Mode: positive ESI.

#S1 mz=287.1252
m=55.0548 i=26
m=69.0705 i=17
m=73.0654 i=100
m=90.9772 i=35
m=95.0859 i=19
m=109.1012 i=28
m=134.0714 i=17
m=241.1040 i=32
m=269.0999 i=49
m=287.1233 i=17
The ion is C15H20NaO4+. This ion alone may not settle the call. Confidence 0.92. tR 391 s.
Peak assignments: 55.0548: C4H7+; 69.0705: C5H9+; 73.0654: C4H9O+; 95.0859: C7H11+ (C8H9NaO4 lost); 109.1012: C8H13+ (C7H7NaO4 lost); 287.1233: C15H20NaO4+ (precursor)

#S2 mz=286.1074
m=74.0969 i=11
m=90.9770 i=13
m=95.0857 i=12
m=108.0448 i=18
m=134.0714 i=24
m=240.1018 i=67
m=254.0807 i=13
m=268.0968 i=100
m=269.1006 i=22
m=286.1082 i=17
C16H16NO4+; most likely C16H15NO4 as [M+H]+. No structure assigned. Confidence 0.95. tR 393 s.
Peak assignments: 95.0857: C7H11+ (C9H5NO4 lost); 108.0448: C6H6NO+ (C10H10O3 lost); 240.1018: C15H14NO2+ (CH2O2 lost); 268.0968: C16H14NO3+ (H2O lost); 286.1082: C16H16NO4+ (precursor)

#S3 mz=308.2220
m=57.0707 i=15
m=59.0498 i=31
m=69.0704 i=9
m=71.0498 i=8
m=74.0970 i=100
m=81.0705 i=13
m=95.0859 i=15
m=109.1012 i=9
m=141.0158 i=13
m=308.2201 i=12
The ion is C18H30NO3+. Confidence 0.99. tR 393 s.
Peak assignments: 57.0707: C4H9+; 59.0498: C3H7O+; 69.0704: C5H9+; 71.0498: C4H7O+; 81.0705: C6H9+; 95.0859: C7H11+; 109.1012: C8H13+ (C10H17NO3 lost); 308.2201: C18H30NO3+ (precursor)

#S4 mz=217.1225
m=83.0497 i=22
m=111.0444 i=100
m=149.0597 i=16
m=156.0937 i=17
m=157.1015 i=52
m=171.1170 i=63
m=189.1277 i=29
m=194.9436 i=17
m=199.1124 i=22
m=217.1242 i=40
The ion is C14H17O2+. Confidence 1.00. tR 394 s.
Peak assignments: 83.0497: C5H7O+ (C9H10O lost); 111.0444: C6H7O2+ (C8H10 lost); 149.0597: C9H9O2+ (C5H8 lost); 156.0937: C12H12+•; 157.1015: C12H13+ (C2H4O2 lost); 171.1170: C13H15+ (CH2O2 lost); 189.1277: C13H17O+ (CO lost); 199.1124: C14H15O+ (H2O lost); 217.1242: C14H17O2+ (precursor)

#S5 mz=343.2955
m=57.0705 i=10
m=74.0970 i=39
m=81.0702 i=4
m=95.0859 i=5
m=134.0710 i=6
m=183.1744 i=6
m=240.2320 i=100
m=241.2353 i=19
The ion is C19H39N2O3+. Class: Carboxylic acids and derivatives. Confidence 0.99. tR 396 s.
Peak assignments: 57.0705: C4H9+; 74.0970: C4H12N+; 81.0702: C6H9+; 95.0859: C7H11+; 183.1744: C12H23O+ (C7H16N2O2 lost); 240.2320: C15H30NO+ (C4H9NO2 lost)

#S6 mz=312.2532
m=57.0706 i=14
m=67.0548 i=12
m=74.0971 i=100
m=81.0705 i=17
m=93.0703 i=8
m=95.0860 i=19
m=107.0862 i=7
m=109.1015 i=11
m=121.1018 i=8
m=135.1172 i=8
The ion is C18H34NO3+. Confidence 1.00. tR 397 s.
Peak assignments: 57.0706: C4H9+; 67.0548: C5H7+; 81.0705: C6H9+; 93.0703: C7H9+; 95.0860: C7H11+; 107.0862: C8H11+; 109.1015: C8H13+; 121.1018: C9H13+ (C9H21NO3 lost); 135.1172: C10H15+ (C8H19NO3 lost)

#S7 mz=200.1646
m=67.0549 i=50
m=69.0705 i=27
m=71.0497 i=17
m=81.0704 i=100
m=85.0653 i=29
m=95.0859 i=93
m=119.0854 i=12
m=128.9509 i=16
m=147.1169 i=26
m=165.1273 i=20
The ion is C11H22NO2+. Confidence 0.96. tR 398 s.
Peak assignments: 67.0549: C5H7+ (C6H15NO2 lost); 69.0705: C5H9+ (C6H13NO2 lost); 71.0497: C4H7O+ (C7H15NO lost); 81.0704: C6H9+ (C5H13NO2 lost); 85.0653: C5H9O+ (C6H13NO lost); 95.0859: C7H11+ (C4H11NO2 lost); 119.0854: C9H11+ (C2H11NO2 lost); 147.1169: C11H15+ (2 H2O + NH3 lost); 165.1273: C11H17O+ (H2O + NH3 lost)

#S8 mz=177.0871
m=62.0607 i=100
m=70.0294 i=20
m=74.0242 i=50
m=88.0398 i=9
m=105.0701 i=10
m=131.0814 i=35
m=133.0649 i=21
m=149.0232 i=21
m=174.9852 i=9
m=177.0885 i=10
C6H13N2O4+; most likely C6H12N2O4 as [M+H]+. No structure assigned. Class: Carboxylic acids and derivatives. Confidence 0.95. tR 399 s.
Peak assignments: 62.0607: C2H8NO+ (C4H5NO3 lost); 70.0294: C3H4NO+ (C3H9NO3 lost); 74.0242: C2H4NO2+ (C4H9NO2 lost); 88.0398: C3H6NO2+ (C3H7NO2 lost); 131.0814: C5H11N2O2+ (CH2O2 lost); 177.0885: C6H13N2O4+ (precursor)

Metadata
Source given for the study: environmental samples
MS platform: Q Exactive HF
Preparation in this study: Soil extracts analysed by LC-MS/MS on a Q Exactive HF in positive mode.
Sample metadata: method: positive mode LC-MS/MS, Q Exactive HF; setting: forest; material: forest soil
Dataset: Tuebingen Forest Soil Meta-Metabolome
Keywords: Soil, Meta-Metabolome
